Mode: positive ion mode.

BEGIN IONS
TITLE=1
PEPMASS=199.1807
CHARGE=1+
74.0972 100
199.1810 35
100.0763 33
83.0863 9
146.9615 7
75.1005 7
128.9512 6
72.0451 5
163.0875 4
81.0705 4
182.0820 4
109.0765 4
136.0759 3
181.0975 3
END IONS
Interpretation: Ion C11H23N2O+, likely [M+H]+ of C11H22N2O; structure open. Class: Organic carbonic acids and derivatives. RT 665 s.
Candidates for C11H22N2O [M+H]+, with the chance of each: 0.16 3-cyclohexyl-1,1-diethylurea, CCN(CC)C(=O)NC1CCCCC1 | 0.05 3-(cyclopentylmethyl)-1,1-diethylurea, CCN(CC)C(=O)NCC1CCCC1 | 0.79 none of these
Peaks: 72.0451 C3H6NO+ | 74.0972 C4H12N+ | 83.0863 C6H11+ | 100.0763 C5H10NO+ (loss of C6H13N) | 199.1810 precursor

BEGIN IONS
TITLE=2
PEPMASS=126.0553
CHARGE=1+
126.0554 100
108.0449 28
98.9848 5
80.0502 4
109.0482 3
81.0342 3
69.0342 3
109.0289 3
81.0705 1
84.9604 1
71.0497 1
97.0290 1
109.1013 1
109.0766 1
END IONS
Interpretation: Composition C6H8NO2+; not identified further. RT 672 s.
Peaks: 69.0342 C4H5O+ (loss of C2H3NO) | 80.0502 C5H6N+ (loss of CH2O2) | 81.0342 C5H5O+ (loss of CH3NO) | 108.0449 C6H6NO+ (loss of H2O) | 109.0289 C6H5O2+ (loss of NH3) | 126.0554 precursor

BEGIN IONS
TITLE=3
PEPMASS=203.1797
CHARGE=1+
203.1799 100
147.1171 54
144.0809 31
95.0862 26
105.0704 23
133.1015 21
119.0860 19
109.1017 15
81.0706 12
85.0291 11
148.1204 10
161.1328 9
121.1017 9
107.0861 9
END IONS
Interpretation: Composition C15H23+; not identified further. RT 674 s.
Peaks: 81.0706 C6H9+ | 95.0862 C7H11+ | 105.0704 C8H9+ (loss of C7H14) | 107.0861 C8H11+ (loss of C7H12) | 109.1017 C8H13+ (loss of C7H10) | 119.0860 C9H11+ (loss of C6H12) | 121.1017 C9H13+ (loss of C6H10) | 133.1015 C10H13+ (loss of C5H10) | 147.1171 C11H15+ (loss of C4H8) | 161.1328 C12H17+ (loss of C3H6) | 203.1799 precursor

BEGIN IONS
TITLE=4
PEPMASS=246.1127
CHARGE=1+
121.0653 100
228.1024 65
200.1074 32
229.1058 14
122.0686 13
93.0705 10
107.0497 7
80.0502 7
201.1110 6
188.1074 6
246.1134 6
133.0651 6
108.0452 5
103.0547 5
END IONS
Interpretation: Composition C14H16NO3+; not identified further. RT 676 s.
Peaks: 80.0502 C5H6N+ | 93.0705 C7H9+ | 103.0547 C8H7+ | 107.0497 C7H7O+ | 108.0452 C6H6NO+ | 121.0653 C8H9O+ | 133.0651 C9H9O+ | 188.1074 C12H14NO+ (loss of C2H2O2) | 200.1074 C13H14NO+ (loss of CH2O2) | 228.1024 C14H14NO2+ (loss of H2O) | 246.1134 precursor

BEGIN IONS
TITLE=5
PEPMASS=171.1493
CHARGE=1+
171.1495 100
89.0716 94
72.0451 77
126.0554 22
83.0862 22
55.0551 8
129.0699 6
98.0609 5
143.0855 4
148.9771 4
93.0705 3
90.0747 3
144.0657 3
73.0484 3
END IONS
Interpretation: Ion C9H19N2O+, likely [M+H]+ of C9H18N2O; structure open. RT 678 s.
Candidates for C9H18N2O [M+H]+, with the chance of each: 0.20 3-Cyclohexyl-1,1-dimethylurea, CN(C)C(=O)NC1CCCCC1 | 0.80 none of these
Peaks: 55.0551 C4H7+ | 72.0451 C3H6NO+ (loss of C6H13N) | 83.0862 C6H11+ (loss of C3H8N2O) | 89.0716 C3H9N2O+ (loss of C6H10) | 98.0609 C5H8NO+ (loss of C4H11N) | 171.1495 precursor

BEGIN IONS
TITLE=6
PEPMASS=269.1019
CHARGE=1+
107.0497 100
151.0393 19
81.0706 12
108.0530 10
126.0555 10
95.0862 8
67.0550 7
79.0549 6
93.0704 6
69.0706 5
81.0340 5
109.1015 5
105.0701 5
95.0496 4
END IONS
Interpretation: Composition C13H17O6+; not identified further. RT 683 s.
Peaks: 67.0550 C5H7+ | 69.0706 C5H9+ | 79.0549 C6H7+ | 81.0340 C5H5O+ | 81.0706 C6H9+ | 93.0704 C7H9+ | 95.0496 C6H7O+ | 95.0862 C7H11+ | 105.0701 C8H9+ | 107.0497 C7H7O+ | 109.1015 C8H13+ | 151.0393 C8H7O3+

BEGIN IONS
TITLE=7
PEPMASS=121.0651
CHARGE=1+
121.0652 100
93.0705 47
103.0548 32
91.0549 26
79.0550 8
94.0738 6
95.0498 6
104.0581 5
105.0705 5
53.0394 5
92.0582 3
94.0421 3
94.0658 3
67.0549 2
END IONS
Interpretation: Composition C8H9O+; not identified further. Class: Benzene and substituted derivatives. RT 685 s.
Peaks: 53.0394 C4H5+ (loss of C4H4O) | 67.0549 C5H7+ (loss of C3H2O) | 79.0550 C6H7+ (loss of C2H2O) | 91.0549 C7H7+ (loss of CH2O) | 93.0705 C7H9+ (loss of CO) | 95.0498 C6H7O+ (loss of C2H2) | 103.0548 C8H7+ (loss of H2O) | 121.0652 precursor

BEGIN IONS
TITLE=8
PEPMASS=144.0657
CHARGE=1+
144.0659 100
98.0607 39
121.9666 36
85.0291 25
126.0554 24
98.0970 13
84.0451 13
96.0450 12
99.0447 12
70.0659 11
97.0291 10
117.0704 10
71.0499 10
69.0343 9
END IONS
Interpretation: Composition C6H10NO3+; not identified further. RT 690 s.
Peaks: 69.0343 C4H5O+ (loss of C2H5NO2) | 70.0659 C4H8N+ (loss of C2H2O3) | 71.0499 C4H7O+ (loss of C2H3NO2) | 84.0451 C4H6NO+ (loss of C2H4O2) | 85.0291 C4H5O2+ (loss of C2H5NO) | 96.0450 C5H6NO+ (loss of CH4O2) | 97.0291 C5H5O2+ (loss of CH5NO) | 98.0607 C5H8NO+ (loss of CH2O2) | 99.0447 C5H7O2+ (loss of CH3NO) | 126.0554 C6H8NO2+ (loss of H2O) | 144.0659 precursor

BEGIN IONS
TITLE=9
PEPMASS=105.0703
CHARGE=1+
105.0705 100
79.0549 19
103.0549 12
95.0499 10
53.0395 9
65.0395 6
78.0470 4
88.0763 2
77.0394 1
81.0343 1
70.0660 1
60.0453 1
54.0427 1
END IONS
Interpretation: Composition C8H9+; not identified further. RT 691 s.
Peaks: 53.0395 C4H5+ (loss of C4H4) | 65.0395 C5H5+ (loss of C3H4) | 77.0394 C6H5+ (loss of C2H4) | 78.0470 C6H6+• | 79.0549 C6H7+ (loss of C2H2) | 105.0705 precursor

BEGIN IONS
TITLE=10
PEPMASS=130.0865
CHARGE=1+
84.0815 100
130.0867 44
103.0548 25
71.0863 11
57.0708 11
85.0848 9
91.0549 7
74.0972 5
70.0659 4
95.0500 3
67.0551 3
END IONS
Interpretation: Ion C6H12NO2+, likely [M+H]+ of C6H11NO2; structure open. RT 693 s.
Peaks: 57.0708 C4H9+ (loss of C2H3NO2) | 71.0863 C5H11+ (loss of CHNO2) | 74.0972 C4H12N+ (loss of C2O2) | 84.0815 C5H10N+ (loss of CH2O2) | 130.0867 precursor

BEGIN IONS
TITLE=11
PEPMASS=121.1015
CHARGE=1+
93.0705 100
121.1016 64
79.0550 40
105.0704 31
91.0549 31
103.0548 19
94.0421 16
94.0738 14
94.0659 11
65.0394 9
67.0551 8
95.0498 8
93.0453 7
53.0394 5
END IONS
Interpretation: Composition C9H13+; not identified further. RT 694 s.
Peaks: 53.0394 C4H5+ (loss of C5H8) | 65.0394 C5H5+ (loss of C4H8) | 67.0551 C5H7+ (loss of C4H6) | 79.0550 C6H7+ (loss of C3H6) | 91.0549 C7H7+ (loss of C2H6) | 93.0705 C7H9+ (loss of C2H4) | 105.0704 C8H9+ (loss of CH4) | 121.1016 precursor

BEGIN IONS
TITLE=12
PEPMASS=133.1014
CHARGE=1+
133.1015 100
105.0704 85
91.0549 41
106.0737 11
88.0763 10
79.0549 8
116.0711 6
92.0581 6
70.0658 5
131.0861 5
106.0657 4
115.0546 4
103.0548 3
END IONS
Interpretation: Composition C10H13+; not identified further. Class: Benzene and substituted derivatives. RT 703 s.
Peaks: 79.0549 C6H7+ (loss of C4H6) | 91.0549 C7H7+ (loss of C3H6) | 105.0704 C8H9+ (loss of C2H4) | 133.1015 precursor

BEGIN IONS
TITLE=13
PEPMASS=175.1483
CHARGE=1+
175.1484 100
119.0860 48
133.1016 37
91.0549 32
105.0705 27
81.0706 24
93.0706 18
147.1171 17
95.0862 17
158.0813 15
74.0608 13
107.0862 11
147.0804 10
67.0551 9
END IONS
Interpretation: Composition C13H19+; not identified further. RT 706 s.
Peaks: 67.0551 C5H7+ | 81.0706 C6H9+ (loss of C7H10) | 91.0549 C7H7+ (loss of C6H12) | 93.0706 C7H9+ (loss of C6H10) | 95.0862 C7H11+ (loss of C6H8) | 105.0705 C8H9+ (loss of C5H10) | 107.0862 C8H11+ (loss of C5H8) | 119.0860 C9H11+ (loss of C4H8) | 133.1016 C10H13+ (loss of C3H6) | 147.1171 C11H15+ (loss of C2H4) | 175.1484 precursor

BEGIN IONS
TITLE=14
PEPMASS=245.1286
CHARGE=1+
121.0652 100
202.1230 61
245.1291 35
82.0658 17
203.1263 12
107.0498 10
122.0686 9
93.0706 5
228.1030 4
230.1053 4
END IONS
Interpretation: Composition C14H17N2O2+; not identified further. RT 707 s.
Peaks: 82.0658 C5H8N+ | 93.0706 C7H9+ | 107.0498 C7H7O+ | 121.0652 C8H9O+ | 202.1230 C13H16NO+ (loss of HNCO) | 228.1030 C14H14NO2+ (loss of NH3) | 245.1291 precursor

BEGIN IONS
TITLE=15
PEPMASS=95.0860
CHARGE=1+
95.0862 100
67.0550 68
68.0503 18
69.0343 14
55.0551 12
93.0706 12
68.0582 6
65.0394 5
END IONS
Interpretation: Composition C7H11+; not identified further. RT 707 s.
Peaks: 55.0551 C4H7+ (loss of C3H4) | 65.0394 C5H5+ (loss of C2H6) | 67.0550 C5H7+ (loss of C2H4) | 95.0862 precursor

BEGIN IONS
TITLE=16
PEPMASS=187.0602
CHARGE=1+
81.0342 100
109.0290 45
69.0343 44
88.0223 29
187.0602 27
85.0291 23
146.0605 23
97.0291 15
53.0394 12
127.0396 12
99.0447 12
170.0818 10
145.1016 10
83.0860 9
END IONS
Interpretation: Composition C8H11O5+; not identified further. RT 709 s.
Candidates for C8H12O6 [M+H-H2O]+, with the chance of each: 0.13 CC(=O)OC1C(O)C2COC(O2)C1O | 0.12 CC(=O)OC1C2OCC(O2)C(O)C1O | 0.75 none of these
Peaks: 53.0394 C4H5+ | 69.0343 C4H5O+ | 81.0342 C5H5O+ | 85.0291 C4H5O2+ | 97.0291 C5H5O2+ (loss of C3H6O3) | 99.0447 C5H7O2+ (loss of C3H4O3) | 109.0290 C6H5O2+ (loss of C2H6O3) | 127.0396 C6H7O3+ (loss of C2H4O2) | 187.0602 precursor

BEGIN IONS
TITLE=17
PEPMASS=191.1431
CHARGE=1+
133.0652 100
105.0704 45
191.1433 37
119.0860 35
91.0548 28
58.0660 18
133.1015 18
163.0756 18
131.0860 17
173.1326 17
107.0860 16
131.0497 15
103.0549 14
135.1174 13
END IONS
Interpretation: Composition C13H19O+; not identified further. RT 711 s.
Peaks: 91.0548 C7H7+ | 103.0549 C8H7+ (loss of C5H12O) | 105.0704 C8H9+ (loss of C5H10O) | 107.0860 C8H11+ (loss of C5H8O) | 119.0860 C9H11+ (loss of C4H8O) | 131.0860 C10H11+ (loss of C3H8O) | 133.0652 C9H9O+ (loss of C4H10) | 133.1015 C10H13+ (loss of C3H6O) | 135.1174 C10H15+ (loss of C3H4O) | 173.1326 C13H17+ (loss of H2O) | 191.1433 precursor

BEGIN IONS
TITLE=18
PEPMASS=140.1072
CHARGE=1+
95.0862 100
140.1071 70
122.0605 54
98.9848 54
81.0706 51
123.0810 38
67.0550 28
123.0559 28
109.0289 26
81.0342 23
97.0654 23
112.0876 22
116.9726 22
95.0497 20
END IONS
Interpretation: Composition C8H14NO+; not identified further. RT 714 s.
Peaks: 67.0550 C5H7+ (loss of C3H7NO) | 81.0342 C5H5O+ (loss of C3H9N) | 81.0706 C6H9+ (loss of C2H5NO) | 95.0497 C6H7O+ (loss of C2H7N) | 95.0862 C7H11+ (loss of CH3NO) | 97.0654 C6H9O+ (loss of C2H5N) | 123.0810 C8H11O+ (loss of NH3) | 140.1071 precursor

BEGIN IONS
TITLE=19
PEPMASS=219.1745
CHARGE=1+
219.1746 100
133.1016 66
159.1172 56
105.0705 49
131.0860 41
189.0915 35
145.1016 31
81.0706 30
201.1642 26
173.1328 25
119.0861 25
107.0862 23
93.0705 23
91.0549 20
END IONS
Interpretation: Composition C15H23O+; not identified further. RT 716 s.
Peaks: 81.0706 C6H9+ | 91.0549 C7H7+ | 93.0705 C7H9+ | 105.0705 C8H9+ | 107.0862 C8H11+ | 119.0861 C9H11+ | 131.0860 C10H11+ (loss of C5H12O) | 133.1016 C10H13+ (loss of C5H10O) | 145.1016 C11H13+ (loss of C4H10O) | 159.1172 C12H15+ (loss of C3H8O) | 173.1328 C13H17+ (loss of C2H6O) | 201.1642 C15H21+ (loss of H2O) | 219.1746 precursor

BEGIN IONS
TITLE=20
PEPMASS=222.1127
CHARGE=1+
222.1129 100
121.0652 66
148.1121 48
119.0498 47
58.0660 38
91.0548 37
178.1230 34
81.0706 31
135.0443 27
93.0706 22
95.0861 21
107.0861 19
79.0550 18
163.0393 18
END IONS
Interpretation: Composition C12H16NO3+; not identified further. RT 717 s.
Peaks: 58.0660 C3H8N+ | 79.0550 C6H7+ | 81.0706 C6H9+ | 91.0548 C7H7+ | 93.0706 C7H9+ | 95.0861 C7H11+ | 107.0861 C8H11+ | 119.0498 C8H7O+ | 121.0652 C8H9O+ | 135.0443 C8H7O2+ (loss of C4H9NO) | 148.1121 C10H14N+ (loss of C2H2O3) | 163.0393 C9H7O3+ (loss of C3H9N) | 178.1230 C11H16NO+ (loss of CO2) | 222.1129 precursor

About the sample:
Organism or sample type: Cyrtopodium glutiniferum
MS platform: Q Exactive Plus
Preparation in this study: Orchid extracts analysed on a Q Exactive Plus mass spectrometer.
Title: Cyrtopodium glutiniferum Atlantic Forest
